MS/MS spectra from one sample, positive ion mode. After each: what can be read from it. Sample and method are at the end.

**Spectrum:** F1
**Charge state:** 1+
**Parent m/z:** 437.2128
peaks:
{239.1400, 9} = C17H19O+; {253.1195, 9}; {257.1146, 12} = C16H17O3+; {257.1505, 9} = C17H21O2+;
{267.1349, 11}; {271.1299, 12} = C17H19O3+; {281.1502, 10}; {285.1093, 11};
{285.1451, 14} = C18H21O3+; {295.1294, 10}; {299.1243, 13}; {299.1608, 15} = C19H23O3+;
{309.1449, 11} = C20H21O3+; {313.1399, 14}; {317.1342, 12} = C18H21O5+; {317.1699, 11};
{327.1198, 10}; {327.1552, 26} = C20H23O4+; {331.1498, 10} = C19H23O5+; {341.1705, 15} = C21H25O4+;
{345.1286, 14}; {345.1653, 21} = C20H25O5+; {355.1494, 13} = C21H23O5+; {359.1440, 14} = C20H23O6+;
{359.1814, 24} = C21H27O5+; {363.1763, 11} = C20H27O6+; {369.1653, 10} = C22H25O5+; {373.1243, 11};
{373.1601, 18} = C21H25O6+; {377.1553, 14} = C20H25O7+; {377.1905, 12} = C21H29O6+; {387.1758, 27} = C22H27O6+;
{405.1498, 21}; {405.1861, 32} = C22H29O7+; {419.2018, 21} = C23H31O7+; {437.2099, 100} = C23H33O8+ precursor
Annotation: Ion formula C23H33O8+; adduct and structure open. Elutes at 8.0 min.

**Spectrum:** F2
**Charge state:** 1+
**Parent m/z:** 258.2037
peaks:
{121.0998, 5} = C9H13+; {163.1462, 25} = C12H19+; {173.1304, 9} = C13H17+; {180.1725, 25} = C12H22N+;
{181.1565, 14} = C12H21O+; {198.1828, 6} = C12H24NO+; {208.1671, 7} = C13H22NO+; {226.1774, 100} = C13H24NO2+
Annotation: Ion formula C14H28NO3+; adduct and structure open. Class: Fatty Acyls. Elutes at 8.0 min.

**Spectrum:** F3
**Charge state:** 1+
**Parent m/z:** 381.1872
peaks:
{161.0942, 13} = C11H13O+; {173.0943, 13} = C12H13O+; {187.0731, 13} = C12H11O2+; {187.1095, 15} = C13H15O+;
{201.0886, 15} = C13H13O2+; {201.1251, 19} = C14H17O+; {215.1040, 23} = C14H15O2+; {219.0993, 14} = C13H15O3+;
{225.1244, 13}; {229.0832, 14}; {229.1194, 30} = C15H17O2+; {243.0987, 20};
{243.1349, 29} = C16H19O2+; {247.1299, 18} = C15H19O3+; {253.1191, 13} = C17H17O2+; {257.1140, 20};
{257.1508, 14} = C17H21O2+; {261.1095, 18} = C15H17O4+; {261.1456, 24} = C16H21O3+; {271.1297, 33} = C17H19O3+;
{275.1244, 17} = C16H19O4+; {275.1610, 15} = C17H23O3+; {285.1453, 20} = C18H21O3+; {289.1035, 19};
{289.1400, 44} = C17H21O4+; {299.1248, 13} = C18H19O4+; {303.1555, 36} = C18H23O4+; {307.1499, 20} = C17H23O5+;
{317.1345, 27} = C18H21O5+; {321.1283, 13}; {321.1649, 35} = C18H25O5+; {331.1500, 31} = C19H23O5+;
{331.1862, 15}; {349.1602, 46} = C19H25O6+; {363.1748, 20} = C20H27O6+; {381.1848, 100} = C20H29O7+ precursor
Annotation: Ion C20H29O7+, likely [M+H]+ of C20H28O7; structure open. Elutes at 8.0 min.

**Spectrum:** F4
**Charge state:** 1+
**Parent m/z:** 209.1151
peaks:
{121.0635, 8} = C8H9O+; {121.0998, 19} = C9H13+; {125.0582, 23} = C7H9O2+; {129.0531, 19} = C6H9O3+;
{129.0682, 6} = C10H9+; {131.0840, 24} = C10H11+; {133.0998, 3}; {135.0789, 12} = C9H11O+;
{135.1152, 33} = C10H15+; {139.0737, 4} = C8H11O2+; {143.9952, 3}; {145.0994, 34} = C11H13+;
{147.0788, 4} = C10H11O+; {147.1152, 4} = C11H15+; {148.0339, 3}; {149.0578, 4} = C9H9O2+;
{149.0943, 39} = C10H13O+; {149.1308, 7}; {153.1255, 28} = C10H17O+; {155.0837, 7} = C12H11+;
{163.1097, 72} = C11H15O+; {165.0676, 3}; {166.0757, 8}; {167.1239, 5};
{173.0940, 22} = C12H13O+; {177.0888, 4} = C11H13O2+; {177.1254, 3}; {181.1201, 37} = C11H17O2+;
{191.1043, 89} = C12H15O2+; {209.1146, 100} = C12H17O3+ precursor
Annotation: Ion formula C12H17O3+; adduct and structure open. Elutes at 8.0 min.

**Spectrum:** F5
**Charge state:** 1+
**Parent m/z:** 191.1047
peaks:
{121.0635, 7} = C8H9O+; {121.0998, 21} = C9H13+; {129.0684, 9} = C10H9+; {130.0762, 4};
{131.0476, 4} = C9H7O+; {131.0840, 43} = C10H11+; {133.0996, 6} = C10H13+; {135.0789, 8} = C9H11O+;
{135.1153, 21} = C10H15+; {145.0631, 7} = C10H9O+; {145.0995, 57} = C11H13+; {147.0787, 4} = C10H11O+;
{147.1150, 7} = C11H15+; {149.0580, 3}; {149.0943, 16} = C10H13O+; {150.0248, 6};
{155.0837, 10} = C12H11+; {159.0785, 3}; {163.0735, 6} = C10H11O2+; {163.1098, 87} = C11H15O+;
{173.0940, 43} = C12H13O+; {173.1304, 3}; {181.1202, 4}; {191.1043, 100} = C12H15O2+ precursor
Annotation: Ion formula C12H15O2+; adduct and structure open. Co-elutes with F4, which gives this ion as a fragment: possibly formed in the source. Elutes at 8.0 min.

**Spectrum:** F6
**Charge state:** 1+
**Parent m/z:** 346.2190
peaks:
{121.0995, 4}; {135.0786, 4}; {145.0992, 4} = C11H13+; {148.0294, 4};
{148.0365, 7}; {148.0431, 3}; {159.1146, 4} = C12H15+; {163.1096, 5} = C11H15O+;
{167.0679, 3}; {177.0888, 3}; {177.1251, 3}; {183.1141, 3};
{187.1094, 5} = C13H15O+; {201.1252, 6} = C14H17O+; {205.1199, 18}; {211.1302, 5} = C12H19O3+;
{219.1353, 12} = C14H19O2+; {223.1302, 9}; {229.1194, 6} = C15H17O2+; {237.1456, 39} = C14H21O3+;
{247.1298, 94} = C15H19O3+; {251.1609, 6} = C15H23O3+; {254.1224, 4}; {255.1196, 6};
{265.1039, 4}; {265.1402, 18} = C15H21O4+; {269.1349, 4}; {279.1557, 100} = C16H23O4+;
{286.1481, 4}; {297.1665, 8} = C16H25O5+; {305.1324, 6}; {305.1697, 7};
{311.1812, 9} = C17H27O5+; {314.1753, 4}; {315.1764, 3}; {328.1575, 4}
Annotation: Ion C17H32NO6+, likely [M+NH4]+ of C17H28O6; structure open. Elutes at 8.1 min.

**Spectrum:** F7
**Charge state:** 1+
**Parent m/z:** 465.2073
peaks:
{267.1346, 5} = C18H19O2+; {271.1290, 4} = C17H19O3+; {281.1141, 4}; {285.1451, 4} = C18H21O3+;
{295.1296, 7}; {299.1603, 4} = C19H23O3+; {309.1455, 4}; {313.1400, 5} = C19H21O4+;
{323.1227, 4}; {327.1549, 6} = C20H23O4+; {341.1345, 7}; {341.1709, 5} = C21H25O4+;
{345.1655, 5} = C20H25O5+; {355.1501, 10} = C21H23O5+; {355.1864, 5} = C22H27O4+; {359.1434, 4};
{359.1806, 5} = C21H27O5+; {369.1649, 5} = C22H25O5+; {369.2018, 5} = C23H29O4+; {373.1609, 8} = C21H25O6+;
{373.1961, 5} = C22H29O5+; {383.1447, 5} = C22H23O6+; {383.1807, 4} = C23H27O5+; {387.1759, 9} = C22H27O6+;
{387.2115, 6} = C23H31O5+; {391.1707, 5} = C21H27O7+; {401.1552, 7} = C22H25O7+; {401.1917, 5} = C23H29O6+;
{405.1860, 8} = C22H29O7+; {415.1708, 9} = C23H27O7+; {415.2070, 8}; {433.1806, 15} = C23H29O8+;
{433.2174, 7}; {447.1963, 7} = C24H31O8+; {447.2338, 7}; {465.2048, 100} = C24H33O9+ precursor
Annotation: Ion formula C24H33O9+; adduct and structure open. Elutes at 8.1 min.

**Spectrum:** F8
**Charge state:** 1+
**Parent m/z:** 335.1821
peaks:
{133.0996, 9} = C10H13+; {145.0994, 11} = C11H13+; {147.0787, 9} = C10H11O+; {157.0994, 11} = C12H13+;
{159.0785, 10} = C11H11O+; {159.1149, 13} = C12H15+; {161.0941, 10} = C11H13O+; {169.0992, 9} = C13H13+;
{171.1147, 11} = C13H15+; {173.0941, 11} = C12H13O+; {173.1303, 10} = C13H17+; {183.1144, 10} = C14H15+;
{187.1094, 13} = C13H15O+; {197.0937, 10}; {197.1300, 9} = C15H17+; {201.0883, 12} = C13H13O2+;
{201.1249, 14} = C14H17O+; {215.1041, 21} = C14H15O2+; {215.1404, 13} = C15H19O+; {229.1195, 15} = C15H17O2+;
{229.1561, 10} = C16H21O+; {243.0986, 16}; {243.1348, 21} = C16H19O2+; {247.1301, 9} = C15H19O3+;
{257.1139, 12} = C16H17O3+; {257.1505, 24} = C17H21O2+; {261.1452, 14} = C16H21O3+; {271.1660, 9} = C18H23O2+;
{275.1245, 18} = C16H19O4+; {275.1606, 31} = C17H23O3+; {285.1452, 21} = C18H21O3+; {289.1762, 9} = C18H25O3+;
{303.1174, 14}; {303.1555, 41} = C18H23O4+; {317.1711, 17} = C19H25O4+; {335.1797, 100} = C19H27O5+ precursor
Annotation: Ion formula C19H27O5+; adduct and structure open. Elutes at 8.1 min.

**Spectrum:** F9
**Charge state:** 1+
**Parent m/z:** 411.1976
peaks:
{163.1098, 26} = C11H15O+; {181.1201, 100} = C11H17O2+; {213.1249, 21} = C15H17O+; {217.1198, 19} = C14H17O2+;
{227.1037, 21}; {231.0991, 20} = C14H15O3+; {241.1192, 35}; {245.1149, 24} = C15H17O3+;
{245.1506, 19} = C16H21O2+; {255.1344, 21}; {259.1295, 42} = C16H19O3+; {269.1140, 25};
{273.1100, 23}; {273.1453, 38} = C17H21O3+; {277.1404, 20} = C16H21O4+; {283.1295, 20} = C18H19O3+;
{287.1243, 35}; {287.1612, 22} = C18H23O3+; {291.1552, 23} = C17H23O4+; {301.1398, 48} = C18H21O4+;
{305.1349, 24} = C17H21O5+; {315.1187, 19} = C18H19O5+; {315.1545, 21} = C19H23O4+; {319.1497, 51} = C18H23O5+;
{329.1347, 27} = C19H21O5+; {329.1704, 21} = C20H25O4+; {333.1649, 48} = C19H25O5+; {337.1600, 21} = C18H25O6+;
{347.1441, 37} = C19H23O6+; {347.1803, 25} = C20H27O5+; {351.1728, 20}; {361.1597, 37} = C20H25O6+;
{361.1965, 27}; {379.1706, 58} = C20H27O7+; {393.1846, 26}; {411.1960, 69} = C21H31O8+ precursor
Annotation: Ion C21H31O8+, likely [M+H]+ of C21H30O8; structure open. Elutes at 8.1 min.

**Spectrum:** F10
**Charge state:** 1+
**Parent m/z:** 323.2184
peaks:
{121.0997, 7} = C9H13+; {123.0790, 12} = C8H11O+; {125.0945, 4} = C8H13O+; {131.0840, 6} = C10H11+;
{133.0996, 10} = C10H13+; {135.0788, 5} = C9H11O+; {135.1151, 4} = C10H15+; {137.0944, 14} = C9H13O+;
{143.0838, 5} = C11H11+; {145.0993, 8} = C11H13+; {147.0786, 8} = C10H11O+; {147.1150, 8} = C11H15+;
{149.0942, 7} = C10H13O+; {157.0993, 6} = C12H13+; {159.1147, 5} = C12H15+; {161.0941, 10} = C11H13O+;
{163.1098, 6} = C11H15O+; {165.0889, 12} = C10H13O2+; {171.1147, 7} = C13H15+; {175.1095, 7} = C12H15O+;
{189.1250, 4} = C13H17O+; {203.1041, 6}; {217.1196, 5}; {227.1766, 8} = C17H23+;
{231.0987, 6}; {231.1349, 5}; {245.1503, 6} = C16H21O2+; {245.1868, 21} = C17H25O+;
{255.1711, 7} = C18H23O+; {263.1613, 7} = C16H23O3+; {263.1972, 31} = C17H27O2+; {273.1815, 58} = C18H25O2+;
{291.1554, 6}; {291.1917, 100} = C18H27O3+; {305.2075, 12} = C19H29O3+; {323.2151, 10} = C19H31O4+ precursor
Annotation: Ion formula C19H31O4+; adduct and structure open. Elutes at 8.2 min.

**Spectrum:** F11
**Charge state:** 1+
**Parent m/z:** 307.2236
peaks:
{123.0790, 27} = C8H11O+; {131.0839, 20} = C10H11+; {133.0996, 26} = C10H13+; {145.0994, 23} = C11H13+;
{147.0786, 10} = C10H11O+; {147.1149, 17} = C11H15+; {149.0943, 15} = C10H13O+; {151.0733, 18} = C9H11O2+;
{151.1099, 32} = C10H15O+; {159.0785, 12} = C11H11O+; {159.1148, 27} = C12H15+; {161.0942, 13} = C11H13O+;
{161.1303, 14} = C12H17+; {163.1097, 17} = C11H15O+; {173.0940, 15}; {173.1304, 20} = C13H17+;
{177.1249, 11} = C12H17O+; {187.1094, 27}; {187.1457, 13} = C14H19+; {201.0885, 11};
{201.1247, 19}; {205.1201, 12} = C13H17O2+; {215.1040, 17}; {219.1350, 16} = C14H19O2+;
{229.1196, 17}; {247.1299, 24}; {247.1660, 11} = C16H23O2+; {257.1869, 20} = C18H25O+;
{261.1818, 13} = C17H25O2+; {266.1695, 16}; {275.1241, 20}; {275.1606, 13};
{275.1971, 100} = C18H27O2+; {289.1398, 10}; {289.1765, 20}; {307.2231, 54} = C19H31O3+ precursor
Annotation: Ion formula C19H31O3+; adduct and structure open. Elutes at 8.2 min.
Candidates for C19H30O3 [M+H]+, with the chance of each: CCC=CCC1C(=O)C=CC1CCCCCCCC(=O)OC: 0.08; CCC=CCC1=C(CCCCCCCC(=O)OC)CCC1=O (in silico): 0.05; not listed: 0.87

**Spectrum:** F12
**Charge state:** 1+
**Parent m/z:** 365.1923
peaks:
{171.1148, 5} = C13H15+; {185.0938, 5} = C13H13O+; {185.1302, 6} = C14H17+; {199.1093, 6} = C14H15O+;
{199.1455, 5} = C15H19+; {203.1044, 5} = C13H15O2+; {213.0885, 6}; {213.1249, 7} = C15H17O+;
{217.1198, 7} = C14H17O2+; {227.1038, 8}; {227.1402, 9} = C16H19O+; {231.0988, 6} = C14H15O3+;
{231.1351, 7} = C15H19O2+; {241.1192, 5}; {245.1142, 8} = C15H17O3+; {245.1508, 9} = C16H21O2+;
{255.1349, 9} = C17H19O2+; {259.1299, 7} = C16H19O3+; {259.1661, 8} = C17H23O2+; {269.1505, 6} = C18H21O2+;
{273.1087, 9}; {273.1452, 12} = C17H21O3+; {287.1244, 5} = C17H19O4+; {287.1609, 13} = C18H23O3+;
{291.1190, 5} = C16H19O5+; {291.1554, 5} = C17H23O4+; {301.1405, 7} = C18H21O4+; {301.1759, 5} = C19H25O3+;
{305.1342, 7} = C17H21O5+; {305.1708, 12} = C18H25O4+; {315.1553, 12} = C19H23O4+; {319.1858, 5} = C19H27O4+;
{333.1281, 6}; {333.1654, 16} = C19H25O5+; {347.1811, 11} = C20H27O5+; {365.1895, 100} = C20H29O6+ precursor
Annotation: Ion C20H29O6+, likely [M+H]+ of C20H28O6; structure open. Elutes at 8.2 min.

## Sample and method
Listed for the study as a whole: Synechococcus, environmental samples
Mass spectrometer: Orbitrap Fusion
Preparation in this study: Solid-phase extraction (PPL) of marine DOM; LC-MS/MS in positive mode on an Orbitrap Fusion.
Run details: material: algal extract diluted in marine DOM; method: positive mode MS2, Orbitrap Fusion
Title: DOM Interlab-LCMS 2021 - lab20
Tags: DOM, Inter-Lab study
MassIVE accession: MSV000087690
